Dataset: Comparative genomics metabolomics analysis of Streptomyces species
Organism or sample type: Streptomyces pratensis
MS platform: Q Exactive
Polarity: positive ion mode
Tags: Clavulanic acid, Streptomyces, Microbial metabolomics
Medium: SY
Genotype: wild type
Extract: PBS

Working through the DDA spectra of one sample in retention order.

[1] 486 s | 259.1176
259.1173: 291 C12H19O6+ precursor
185.0807: 51 C9H13O4+
167.0703: 405 C9H11O3+
157.0860: 44 C8H13O3+
142.0322: 33
139.0753: 999 C8H11O2+
126.0914: 73
121.0650: 267 C8H9O+
120.0811: 32
111.0807: 271 C7H11O+
98.0968: 33
95.0860: 33
93.0703: 390 C7H9+
91.0547: 34
84.0813: 75
83.0861: 79 C6H11+
79.0548: 81 C6H7+
72.0814: 39
70.0658: 43
Result: C12H19O6+; most likely C12H18O6 as [M+H]+. No structure assigned. Estimated probability 0.71.

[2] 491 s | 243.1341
243.1350: 225 C11H19N2O4+ precursor
225.1259: 37
215.1390: 124 C10H19N2O3+
199.1077: 72 C9H15N2O3+
197.1283: 74 C10H17N2O2+
154.0863: 47 C8H12NO2+
126.0915: 999 C7H12NO+
123.0807: 52 C8H11O+
116.0709: 131 C5H10NO2+
108.0811: 82 C7H10N+
98.0969: 450 C6H12N+
95.0860: 33
86.0970: 139 C5H12N+
84.0813: 117 C5H10N+
84.0450: 116 C4H6NO+
82.0657: 42 C5H8N+
81.0705: 92 C6H9+
72.0814: 98 C4H10N+
70.0658: 102 C4H8N+
70.0294: 88 C3H4NO+
Result: Composition C11H19N2O4+; not identified further. Estimated probability 0.99.

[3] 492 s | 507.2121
358.1606: 49 C15H24N3O7+
340.1504: 143 C15H22N3O6+
332.1239: 42
330.1659: 55 C14H24N3O6+
312.1554: 220 C14H22N3O5+
294.1449: 90 C14H20N3O4+
263.1425: 34
245.0770: 57 C9H13N2O6+
227.0662: 154 C9H11N2O5+
209.0557: 44 C9H9N2O4+
201.1234: 112 C9H17N2O3+
199.0714: 48 C8H11N2O4+
182.0452: 35
181.0608: 97 C8H9N2O3+
150.0584: 196 C5H12NO2S+
136.0758: 63 C8H10NO+
133.0319: 65 C5H9O2S+
129.0659: 39
120.0810: 156 C8H10N+
110.0716: 87 C5H8N3+
104.0533: 75 C4H10NS+
102.0554: 58 C4H8NO2+
86.0970: 999 C5H12N+
84.0814: 90 C5H10N+
84.0450: 283 C4H6NO+
72.0815: 89 C4H10N+
70.0658: 126 C4H8N+
70.0295: 40 C3H4NO+
Result: C20H35N4O9S+; most likely C20H34N4O9S as [M+H]+. No structure assigned. Estimated probability 0.97.
Possible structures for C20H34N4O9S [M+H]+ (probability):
CSCCC(NC(=O)C(CC(C)C)NC(=O)C(CC(=O)O)NC(=O)C(N)CCC(=O)O)C(=O)O (in silico): 0.10
CCC(C)C(NC(=O)C(CC(=O)O)NC(=O)C(N)CCC(=O)O)C(=O)NC(CCSC)C(=O)O (in silico): 0.05
something else: 0.85

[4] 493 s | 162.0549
162.0549: 999 C9H8NO2+ precursor
145.0647: 22
144.0444: 102 C9H6NO+
120.0446: 440 C7H6NO+
117.0701: 22
110.0515: 14
98.0516: 41
92.0499: 42 C6H6N+
Result: Composition C9H8NO2+; not identified further. Estimated probability 1.00.

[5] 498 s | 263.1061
263.1044: 111 C10H19N2O4S+ precursor
245.0942: 113
235.1272: 57
221.0954: 327 C8H17N2O3S+
207.0797: 51 C7H15N2O3S+
203.0817: 47
175.0878: 78 C10H11N2O+
162.0220: 558 C5H8NO3S+
158.0635: 929 C7H12NOS+
147.0585: 71 C5H11N2OS+
134.0635: 242 C5H12NOS+
132.0479: 749 C5H10NOS+
130.0648: 49 C9H8N+
130.0500: 230 C5H8NO3+
130.0327: 74 C5H8NOS+
120.0810: 197 C8H10N+
120.0117: 74 C3H6NO2S+
116.0708: 61 C5H10NO2+
112.0396: 66 C5H6NO2+
102.0376: 999 C4H8NS+
100.0761: 805 C5H10NO+
91.0547: 95 C7H7+
88.0398: 83 C3H6NO2+
84.0813: 73 C5H10N+
84.0450: 111 C4H6NO+
78.0378: 51 C2H8NS+
74.0066: 52 C2H4NS+
70.0658: 175 C4H8N+
Result: C10H19N2O4S+; most likely C10H18N2O4S as [M+H]+. No structure assigned. Likely class: Carboxylic acids and derivatives. Estimated probability 0.96.
Possible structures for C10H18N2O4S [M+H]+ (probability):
CCC(=O)NCCSCC(NC(C)=O)C(=O)O (in silico): 0.19
something else: 0.81

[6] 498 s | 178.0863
178.0861: 150 C10H12NO2+ precursor
160.0756: 161 C10H10NO+
136.0756: 999 C8H10NO+
132.0808: 48 C9H10N+
119.0493: 224 C8H7O+
91.0547: 244 C7H7+
Result: Composition C10H12NO2+; not identified further. Estimated probability 1.00.

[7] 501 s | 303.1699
303.1702: 460 C17H23N2O3+ precursor
285.1595: 65 C17H21N2O2+
193.0861: 38
164.1069: 32
162.1016: 42
161.1004: 34
160.0969: 37
152.1068: 219 C9H14NO+
152.0707: 999 C8H10NO2+
144.1019: 135 C7H14NO2+
134.0601: 474 C8H8NO+
124.0759: 48 C7H10NO+
122.0603: 41 C7H8NO+
102.0554: 32
96.0449: 36
Result: Composition C17H23N2O3+; not identified further. Estimated probability 0.98.

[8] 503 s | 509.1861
394.1246: 37
366.1295: 46 C16H20N3O7+
316.1691: 94
315.1661: 67
279.1342: 78 C14H19N2O4+
231.0611: 112 C8H11N2O6+
185.0558: 78 C7H9N2O4+
173.0560: 44 C6H9N2O4+
158.0448: 48 C6H8NO4+
136.0758: 999 C8H10NO+
130.0501: 33
127.0504: 41 C5H7N2O2+
120.0811: 78 C8H10N+
119.0494: 62 C8H7O+
116.0709: 297 C5H10NO2+
110.0716: 50 C5H8N3+
91.0547: 51 C7H7+
88.0399: 74 C3H6NO2+
87.1003: 42
86.0970: 265 C5H12N+
84.0814: 82 C5H10N+
84.0449: 33
72.0815: 33
70.0658: 176 C4H8N+
70.0295: 39
Result: C22H29N4O10+; most likely C22H28N4O10 as [M+H]+. No structure assigned. Estimated probability 0.97.
Possible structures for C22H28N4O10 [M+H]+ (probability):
NC(CC(=O)O)C(=O)NC(CC(=O)O)C(=O)NC(Cc1ccc(O)cc1)C(=O)N1CCCC1C(=O)O (in silico): 0.22
something else: 0.78
